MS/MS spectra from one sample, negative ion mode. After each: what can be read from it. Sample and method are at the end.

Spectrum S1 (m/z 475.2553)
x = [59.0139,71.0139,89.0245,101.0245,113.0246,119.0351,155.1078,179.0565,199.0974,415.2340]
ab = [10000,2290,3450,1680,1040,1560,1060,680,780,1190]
Composition C23H39O10-; not identified further. Estimated probability 0.99. CE 27.5.

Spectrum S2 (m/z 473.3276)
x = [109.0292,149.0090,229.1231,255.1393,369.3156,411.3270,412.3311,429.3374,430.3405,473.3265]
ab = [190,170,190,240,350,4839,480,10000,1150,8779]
Likely formula C29H46O5 ([M-H]-, ion C29H45O5-). Likely class: Steroids and steroid derivatives. Estimated probability 0.97. CE 27.5.

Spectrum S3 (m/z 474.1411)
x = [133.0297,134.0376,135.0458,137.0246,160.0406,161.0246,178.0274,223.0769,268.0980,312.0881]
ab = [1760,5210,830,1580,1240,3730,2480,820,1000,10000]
Likely formula C23H25NO10 ([M-H]-, ion C23H24NO10-). Estimated probability 1.00. CE 27.5.

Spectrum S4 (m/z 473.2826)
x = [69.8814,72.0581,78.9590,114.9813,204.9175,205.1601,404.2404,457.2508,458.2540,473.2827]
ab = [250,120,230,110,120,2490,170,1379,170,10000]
Likely formula C28H43O4P ([M-H]-, ion C28H42O4P-). Estimated probability 0.96. CE 27.5.
Structure candidates for C28H43O4P [M-H]-, most likely first: bis(2,4-ditert-butylphenyl) hydrogen phosphate, CC(C)(C)c1ccc(OP(=O)(O)Oc2ccc(C(C)(C)C)cc2C(C)(C)C)c(C(C)(C)C)c1: 0.44; bis(3,5-ditert-butyl-4-hydroxyphenyl)phosphinic acid, CC(C)(C)c1cc(P(=O)(O)c2cc(C(C)(C)C)c(O)c(C(C)(C)C)c2)cc(C(C)(C)C)c1O: 0.11; bis(3,5-ditert-butylphenyl) hydrogen phosphate, CC(C)(C)c1cc(OP(=O)(O)Oc2cc(C(C)(C)C)cc(C(C)(C)C)c2)cc(C(C)(C)C)c1: 0.04; not listed: 0.41

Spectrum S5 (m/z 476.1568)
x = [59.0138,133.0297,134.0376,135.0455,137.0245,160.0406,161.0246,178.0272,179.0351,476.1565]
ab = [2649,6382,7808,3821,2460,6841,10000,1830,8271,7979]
Likely formula C23H27NO10 ([M-H]-, ion C23H26NO10-). Estimated probability 0.86. CE 27.5.

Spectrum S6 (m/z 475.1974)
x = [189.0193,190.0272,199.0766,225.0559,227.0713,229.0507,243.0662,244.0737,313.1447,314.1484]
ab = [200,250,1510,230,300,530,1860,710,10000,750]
Likely formula C25H32O9 ([M-H]-, ion C25H31O9-). Estimated probability 0.99. CE 27.5.

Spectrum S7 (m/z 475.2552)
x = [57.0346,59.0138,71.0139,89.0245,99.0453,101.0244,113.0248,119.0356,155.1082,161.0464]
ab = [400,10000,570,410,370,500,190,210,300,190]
Composition C23H39O10-; not identified further. Estimated probability 0.99. CE 27.5.

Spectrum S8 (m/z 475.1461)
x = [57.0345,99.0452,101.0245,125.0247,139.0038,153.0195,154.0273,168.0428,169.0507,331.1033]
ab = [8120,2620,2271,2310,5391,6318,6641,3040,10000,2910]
Composition C20H27O13-; not identified further. Estimated probability 1.00. CE 27.5.

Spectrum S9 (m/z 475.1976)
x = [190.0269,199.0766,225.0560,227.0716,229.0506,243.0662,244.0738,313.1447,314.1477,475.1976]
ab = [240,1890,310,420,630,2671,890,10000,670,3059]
Likely formula C25H32O9 ([M-H]-, ion C25H31O9-). Estimated probability 0.99. CE 27.5.

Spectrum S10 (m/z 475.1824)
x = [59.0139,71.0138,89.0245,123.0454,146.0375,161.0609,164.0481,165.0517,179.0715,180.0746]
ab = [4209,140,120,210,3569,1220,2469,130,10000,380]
Composition C21H31O12-; not identified further. Estimated probability 0.98. CE 27.5.

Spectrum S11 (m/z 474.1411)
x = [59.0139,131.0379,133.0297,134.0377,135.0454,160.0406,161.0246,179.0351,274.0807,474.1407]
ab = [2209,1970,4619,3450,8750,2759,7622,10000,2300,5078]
Likely formula C23H25NO10 ([M-H]-, ion C23H24NO10-). Likely class: Cinnamic acids and derivatives. Estimated probability 0.97. CE 27.5.

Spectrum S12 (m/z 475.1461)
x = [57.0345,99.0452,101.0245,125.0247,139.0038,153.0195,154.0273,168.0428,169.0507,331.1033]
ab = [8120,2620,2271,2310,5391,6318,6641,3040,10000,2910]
Composition C20H27O13-; not identified further. Estimated probability 1.00. CE 27.5.

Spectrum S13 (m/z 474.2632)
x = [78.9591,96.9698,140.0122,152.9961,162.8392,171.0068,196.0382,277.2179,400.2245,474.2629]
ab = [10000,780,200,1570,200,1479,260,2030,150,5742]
lysophosphatidylethanolamine; LPE 18:3; C23H42NO7P; [M-H]-. Double-bond position and branching are not determined. CE 27.5.

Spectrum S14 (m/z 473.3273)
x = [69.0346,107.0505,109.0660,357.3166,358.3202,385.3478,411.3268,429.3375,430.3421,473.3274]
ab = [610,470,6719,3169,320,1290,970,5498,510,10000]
Likely formula C29H46O5 ([M-H]-, ion C29H45O5-). Estimated probability 0.99. CE 27.5.

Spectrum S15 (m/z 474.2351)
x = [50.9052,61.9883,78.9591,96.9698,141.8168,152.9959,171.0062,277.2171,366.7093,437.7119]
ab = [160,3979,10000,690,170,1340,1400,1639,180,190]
Not annotated. CE 27.5.

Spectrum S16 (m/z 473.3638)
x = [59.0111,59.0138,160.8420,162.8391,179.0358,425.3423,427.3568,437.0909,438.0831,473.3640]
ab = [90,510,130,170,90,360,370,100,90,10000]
Composition C30H49O4-; not identified further. Estimated probability 0.95. CE 27.5.

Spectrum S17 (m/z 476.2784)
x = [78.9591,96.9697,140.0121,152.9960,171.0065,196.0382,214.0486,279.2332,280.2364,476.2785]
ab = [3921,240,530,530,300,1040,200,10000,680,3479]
LPE 18:2, C23H44NO7P, [M-H]-; lysophosphatidylethanolamine by its class-specific fragments. CE 27.5.

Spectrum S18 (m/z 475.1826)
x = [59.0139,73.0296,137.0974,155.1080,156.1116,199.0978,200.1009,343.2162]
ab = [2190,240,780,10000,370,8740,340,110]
Best ion formula, uncertain: C21H31O12-. Estimated probability 0.51. CE 27.5.

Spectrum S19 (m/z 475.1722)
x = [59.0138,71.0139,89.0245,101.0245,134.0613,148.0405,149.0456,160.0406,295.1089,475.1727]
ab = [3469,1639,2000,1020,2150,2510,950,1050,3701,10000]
Likely formula C23H28N2O9 ([M-H]-, ion C23H27N2O9-). Estimated probability 0.94. CE 27.5.

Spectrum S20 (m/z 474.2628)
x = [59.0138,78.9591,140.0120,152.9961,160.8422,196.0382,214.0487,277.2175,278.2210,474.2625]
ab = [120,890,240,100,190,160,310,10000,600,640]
LPE 18:3, C23H42NO7P, [M-H]-; lysophosphatidylethanolamine by its class-specific fragments. Double-bond position and branching are not determined. CE 27.5.

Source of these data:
Organism listed for the study: Clematis chinensis
MS platform: Q Exactive
Data set: Reference metabolome of Clematis chinensis, several tissues, redundant spectra removed
